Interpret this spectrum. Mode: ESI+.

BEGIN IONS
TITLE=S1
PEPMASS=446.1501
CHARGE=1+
393.102 9 C15H21O12+ loss of 2 H2O + NH3
375.091 45 C15H19O11+ loss of H9NO3
357.081 39 C15H17O10+ loss of H11NO4
339.072 10
303.072 6 C12H15O9+
291.071 7
273.061 6
249.060 18 C9H13O8+
231.050 47 C9H11O7+
213.039 22 C9H9O6+
159.028 8 C6H7O5+
147.029 9 C5H7O5+
145.049 69 C6H9O4+
127.039 100 C6H7O3+
109.029 48 C6H5O2+
105.019 22 C3H5O4+
99.044 9 C5H7O2+
97.029 32 C5H5O2+
85.029 28 C4H5O2+
81.034 8 C5H5O+
69.034 6 C4H5O+
END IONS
Likely formula C15H24O14 ([M+NH4]+, ion C15H28NO14+). RT = 112 s

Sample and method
Source: Alpinia officinarum
Instrument: Orbitrap Fusion
Material: leaf
Setting: botanical garden, adult live plants
Project: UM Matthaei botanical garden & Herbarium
Keywords: Plant peptides
